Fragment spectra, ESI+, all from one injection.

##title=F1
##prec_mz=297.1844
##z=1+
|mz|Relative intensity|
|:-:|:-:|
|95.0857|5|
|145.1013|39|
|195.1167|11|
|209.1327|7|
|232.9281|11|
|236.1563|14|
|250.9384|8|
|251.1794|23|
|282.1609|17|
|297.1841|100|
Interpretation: The ion is C20H25O2+. Likely class: Prenol lipids. (p = 1.00). It comes off at 4.0 min.
Fragment ions: 95.0857 C7H11+; 145.1013 C11H13+; 195.1167 C15H15+; 209.1327 C16H17+ (C4H8O2 lost); 236.1563 C18H20+•; 251.1794 C19H23+ (CH2O2 lost); 282.1609 C19H22O2+•; 297.1841 C20H25O2+ (precursor)

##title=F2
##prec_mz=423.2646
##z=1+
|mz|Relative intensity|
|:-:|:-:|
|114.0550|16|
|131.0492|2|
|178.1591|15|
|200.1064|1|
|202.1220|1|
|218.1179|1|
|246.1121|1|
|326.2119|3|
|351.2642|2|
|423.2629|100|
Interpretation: The ion is C26H35N2O3+. (p = 0.99). It comes off at 3.9 min.
Fragment ions: 114.0550 C5H8NO2+; 131.0492 C9H7O+; 178.1591 C12H20N+; 202.1220 C13H16NO+; 218.1179 C13H16NO2+; 326.2119 C21H28NO2+ (C5H7NO lost); 423.2629 C26H35N2O3+ (precursor)

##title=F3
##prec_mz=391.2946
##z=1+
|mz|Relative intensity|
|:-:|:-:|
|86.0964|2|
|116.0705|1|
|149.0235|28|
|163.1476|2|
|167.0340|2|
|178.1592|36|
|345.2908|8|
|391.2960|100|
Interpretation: C23H39N2O3+; most likely C23H38N2O3 as [M+H]+. No structure assigned. (p = 0.72). It comes off at 4.0 min.
Fragment ions: 86.0964 C5H12N+; 149.0235 C8H5O3+; 163.1476 C12H19+; 178.1592 C12H20N+; 345.2908 C22H37N2O+ (CH2O2 lost); 391.2960 C23H39N2O3+ (precursor)

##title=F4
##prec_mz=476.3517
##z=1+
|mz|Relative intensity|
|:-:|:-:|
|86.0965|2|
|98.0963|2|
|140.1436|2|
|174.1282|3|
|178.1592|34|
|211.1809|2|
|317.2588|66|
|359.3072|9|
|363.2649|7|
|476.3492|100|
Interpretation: No confident match or formula. It comes off at 4.0 min.

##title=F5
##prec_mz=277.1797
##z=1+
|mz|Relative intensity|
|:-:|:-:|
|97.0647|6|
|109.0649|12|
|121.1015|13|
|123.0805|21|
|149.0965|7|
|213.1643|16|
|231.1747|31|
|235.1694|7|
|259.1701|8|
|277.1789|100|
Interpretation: C17H25O3+; most likely C17H24O3 as [M+H]+. No structure assigned. (p = 0.95). It comes off at 4.0 min.
Candidates for C17H24O3 [M+H]+, with the chance of each: 13-Keto-8(14)-Podocarpen-18-oic acid, CC1(C(=O)O)CCCC2(C)C3CCC(=O)C=C3CCC12, p=0.57; CC1(C(=O)O)CCC2C(CCC3=CC(=O)CCC32C)C1, p=0.04; CC(C)=C1CC(C)(C(=O)O)C23CCCC12CC(=O)CC3, p=0.03; other, p=0.36
Fragment ions: 97.0647 C6H9O+; 109.0649 C7H9O+; 121.1015 C9H13+; 123.0805 C8H11O+; 149.0965 C10H13O+; 213.1643 C16H21+ (CH2O2 + H2O lost); 231.1747 C16H23O+ (CH2O2 lost); 235.1694 C15H23O2+ (C2H2O lost); 259.1701 C17H23O2+ (H2O lost); 277.1789 C17H25O3+ (precursor)

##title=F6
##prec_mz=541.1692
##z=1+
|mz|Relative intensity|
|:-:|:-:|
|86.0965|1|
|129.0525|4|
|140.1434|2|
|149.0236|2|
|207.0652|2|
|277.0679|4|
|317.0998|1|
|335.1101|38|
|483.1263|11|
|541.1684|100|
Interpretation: C26H30NaO11+; most likely C26H30O11 as [M+Na]+. No structure assigned. (p = 0.98). It comes off at 4.0 min.
Fragment ions: 129.0525 C4H10NaO3+; 149.0236 C8H5O3+; 207.0652 C11H11O4+; 277.0679 C12H14NaO6+; 335.1101 C15H20NaO7+; 541.1684 C26H30NaO11+ (precursor)

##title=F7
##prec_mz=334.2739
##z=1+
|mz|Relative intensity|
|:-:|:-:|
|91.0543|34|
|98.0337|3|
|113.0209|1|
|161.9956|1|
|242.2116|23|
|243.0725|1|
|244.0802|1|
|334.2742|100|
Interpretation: C21H36NO2+; most likely C21H36NO2 as [M]+. No structure assigned. (p = 0.95). It comes off at 3.9 min.
Candidates for C21H36NO2 [M]+, with the chance of each: C[N+](C)(CCCCCCCCCCCC(=O)O)Cc1ccccc1 (in silico), p=0.20; other, p=0.80
Fragment ions: 91.0543 C7H7+; 242.2116 C14H28NO2+ (C7H8 lost); 334.2742 C21H36NO2+ (precursor)

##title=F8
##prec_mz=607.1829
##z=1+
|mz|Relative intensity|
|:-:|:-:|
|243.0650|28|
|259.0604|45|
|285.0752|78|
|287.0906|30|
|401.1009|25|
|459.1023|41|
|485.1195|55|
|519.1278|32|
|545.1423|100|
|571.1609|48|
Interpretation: C32H31O12+; most likely C32H30O12 as [M+H]+. No structure assigned. (p = 0.95). It comes off at 4.0 min.
Fragment ions: 243.0650 C14H11O4+; 259.0604 C14H11O5+; 285.0752 C16H13O5+; 287.0906 C16H15O5+; 401.1009 C24H17O6+; 519.1278 C28H23O10+ (C4H8O2 lost); 545.1423 C30H25O10+ (C2H6O2 lost); 571.1609 C32H27O10+ (2 H2O lost)

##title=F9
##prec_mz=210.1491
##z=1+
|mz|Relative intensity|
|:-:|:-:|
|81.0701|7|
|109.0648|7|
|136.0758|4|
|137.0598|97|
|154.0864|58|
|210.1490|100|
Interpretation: C12H20NO2+; most likely C12H19NO2 as [M+H]+. No structure assigned. (p = 0.87). It comes off at 3.9 min.
Fragment ions: 81.0701 C6H9+; 109.0648 C7H9O+; 136.0758 C8H10NO+ (C4H10O lost); 137.0598 C8H9O2+ (C4H11N lost); 154.0864 C8H12NO2+ (C4H8 lost); 210.1490 C12H20NO2+ (precursor)

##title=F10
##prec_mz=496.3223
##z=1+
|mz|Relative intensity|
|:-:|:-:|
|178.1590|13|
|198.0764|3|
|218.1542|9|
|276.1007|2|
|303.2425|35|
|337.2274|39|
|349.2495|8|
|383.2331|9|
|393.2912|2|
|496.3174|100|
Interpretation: Not annotated. It comes off at 4.0 min.

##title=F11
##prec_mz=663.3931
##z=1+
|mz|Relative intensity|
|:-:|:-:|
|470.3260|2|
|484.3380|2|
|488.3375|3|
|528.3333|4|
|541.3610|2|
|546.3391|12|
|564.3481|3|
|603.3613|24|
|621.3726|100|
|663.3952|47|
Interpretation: Unassigned. It comes off at 3.9 min.

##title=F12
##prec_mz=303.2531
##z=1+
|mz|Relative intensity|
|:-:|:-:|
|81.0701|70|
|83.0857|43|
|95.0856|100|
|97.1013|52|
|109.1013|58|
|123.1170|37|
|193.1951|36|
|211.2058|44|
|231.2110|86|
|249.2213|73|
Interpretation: C17H35O4+; most likely C17H34O4 as [M+H]+. No structure assigned. (p = 0.99). It comes off at 4.0 min.
Fragment ions: 81.0701 C6H9+; 83.0857 C6H11+; 95.0856 C7H11+; 97.1013 C7H13+; 109.1013 C8H13+; 123.1170 C9H15+; 193.1951 C14H25+; 211.2058 C14H27O+ (C3H8O3 lost); 231.2110 C17H27+ (H8O4 lost); 249.2213 C17H29O+ (3 H2O lost)

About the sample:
Organism: Amycolatopsis
Acquired on: Q-Exactive
Study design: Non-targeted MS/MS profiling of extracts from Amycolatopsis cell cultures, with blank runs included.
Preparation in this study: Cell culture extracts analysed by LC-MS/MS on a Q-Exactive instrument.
Method: Q-Exactive LC-MS/MS
Material: cell culture extract
Data set: Amycolatopsis Extracts
